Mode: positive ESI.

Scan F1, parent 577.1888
**major** 577.1898 [precursor]
**moderate** 415.1359 [C20H24NaO8+]
**minor** 333.7849 70.0424
The ion is C26H34NaO13+. (p = 0.91). tR 3.7 min.

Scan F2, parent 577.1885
**major** 577.1876 [precursor]
**moderate** 415.1356 [C20H24NaO8+]
**minor** 337.1262 [C15H22NaO7+] 295.2216 401.1808 [C19H29O9+] 143.9641
The ion is C26H34NaO13+. (p = 0.95). tR 3.7 min.

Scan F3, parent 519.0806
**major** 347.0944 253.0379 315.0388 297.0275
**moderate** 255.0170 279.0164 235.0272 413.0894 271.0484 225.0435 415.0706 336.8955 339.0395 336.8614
No annotation. tR 3.7 min.

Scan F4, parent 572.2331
**major** 137.0596 [C8H9O2+] 327.1223 345.1323 [C19H21O6+] 163.0751 [C10H11O2+] 179.0700 [C10H11O3+]
**moderate** 285.1117 [C17H17O4+] 203.0700 [C12H11O3+] 221.0805 [C12H13O4+] 309.1115 [C19H17O4+] 205.0858 [C12H13O3+] 311.1274 [C19H19O4+] 235.0955 [C13H15O4+] 315.1216 [C18H19O5+] 161.0591 [C10H9O2+]
C26H38NO13+; most likely C26H34O13 as [M+NH4]+. No structure assigned. Class: Lignan glycosides. (p = 0.98). tR 3.8 min.

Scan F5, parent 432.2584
**major** 207.1376 [C13H19O2+]
**moderate** 95.0859 [C7H11+] 149.0958 [C10H13O+] 189.1268 [C13H17O+] 113.0600 [C6H9O2+] 161.1327 [C12H17+] 110.0965 123.0803 [C8H11O+] 135.1167 [C10H15+]
**minor** 225.1476 [C13H21O3+] 133.0857 [C6H13O3+] 163.1114 [C11H15O+] 165.1270 [C11H17O+] 89.0602 [C4H9O2+]
C21H38NO8+; most likely C21H34O8 as [M+NH4]+. No structure assigned. (p = 0.94). tR 3.9 min.

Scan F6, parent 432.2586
**major** 207.1376 [C13H19O2+]
**moderate** 149.0959 [C10H13O+] 95.0859 [C7H11+] 189.1276 [C13H17O+] 123.0804 [C8H11O+] 163.1106 161.1327 [C12H17+] 113.0598 [C6H9O2+] 225.1487 [C13H21O3+]
**minor** 135.1167 [C10H15+] 85.0651 [C5H9O+] 147.1170 [C11H15+] 151.1474 165.1267
C21H38NO8+; most likely C21H34O8 as [M+NH4]+. No structure assigned. (p = 0.95). tR 3.9 min.

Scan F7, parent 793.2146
**major** 477.1567 793.2168 [precursor]
**moderate** 331.0991 [C12H20NaO9+]
**minor** 647.1564 [C28H32NaO16+] 188.2160 402.9495 647.9792 200.0672 85.0292 338.0435 196.9998 74.0930 90.9351
[M+Na]+ of C34H42O20: Typhaneoside, COc1cc(-c2oc3cc(O)cc(O)c3c(=O)c2OC2OC(COC3OC(C)C(O)C(O)C3O)C(O)C(O)C2OC2OC(C)C(O)C(O)C2O)ccc1O, or an isomer much like it. Class: Flavonoids. (p = 0.99). tR 4.0 min.

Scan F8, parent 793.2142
**major** 477.1569 793.2134 [precursor]
**moderate** 331.0993 [C12H20NaO9+]
**minor** 338.0390 647.1490 [C26H31O19+] 578.7612 339.0486
[M+Na]+ of C34H42O20: Typhaneoside, COc1cc(-c2oc3cc(O)cc(O)c3c(=O)c2OC2OC(COC3OC(C)C(O)C(O)C3O)C(O)C(O)C2OC2OC(C)C(O)C(O)C2O)ccc1O, or an isomer much like it. Class: Flavonoids. (p = 1.00). tR 4.1 min.

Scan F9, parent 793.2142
**major** 477.1569 793.2143 [precursor]
**moderate** 331.0992 [C12H20NaO9+]
**minor** 338.0418 518.4266
[M+Na]+ of C34H42O20: Typhaneoside, COc1cc(-c2oc3cc(O)cc(O)c3c(=O)c2OC2OC(COC3OC(C)C(O)C(O)C3O)C(O)C(O)C2OC2OC(C)C(O)C(O)C2O)ccc1O, or an isomer much like it. Class: Flavonoids. (p = 1.00). tR 4.1 min.

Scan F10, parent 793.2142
**major** 477.1569 793.2141 [precursor]
**moderate** 331.0990 [C12H20NaO9+]
**minor** 338.0378 339.0477
[M+Na]+ of C34H42O20: Typhaneoside, COc1cc(-c2oc3cc(O)cc(O)c3c(=O)c2OC2OC(COC3OC(C)C(O)C(O)C3O)C(O)C(O)C2OC2OC(C)C(O)C(O)C2O)ccc1O, or an isomer much like it. Class: Flavonoids. (p = 1.00). tR 4.1 min.

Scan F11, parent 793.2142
**major** 477.1570 793.2128 [precursor]
**moderate** 331.0992 [C12H20NaO9+]
**minor** 338.0397 647.1608 339.0473 331.1336
[M+Na]+ of C34H42O20: Typhaneoside, COc1cc(-c2oc3cc(O)cc(O)c3c(=O)c2OC2OC(COC3OC(C)C(O)C(O)C3O)C(O)C(O)C2OC2OC(C)C(O)C(O)C2O)ccc1O, or an isomer much like it. Class: Flavonoids. (p = 1.00). tR 4.1 min.

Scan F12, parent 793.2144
**major** 477.1570 793.2125 [precursor]
**moderate** 331.0991 [C12H20NaO9+]
**minor** 338.0383 205.0002 457.7439 87.9391
[M+Na]+ of C34H42O20: Typhaneoside, COc1cc(-c2oc3cc(O)cc(O)c3c(=O)c2OC2OC(COC3OC(C)C(O)C(O)C3O)C(O)C(O)C2OC2OC(C)C(O)C(O)C2O)ccc1O, or an isomer much like it. Class: Flavonoids. (p = 1.00). tR 4.2 min.

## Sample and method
Sample origin: Notocactus
Mass spectrometer: Orbitrap Fusion
This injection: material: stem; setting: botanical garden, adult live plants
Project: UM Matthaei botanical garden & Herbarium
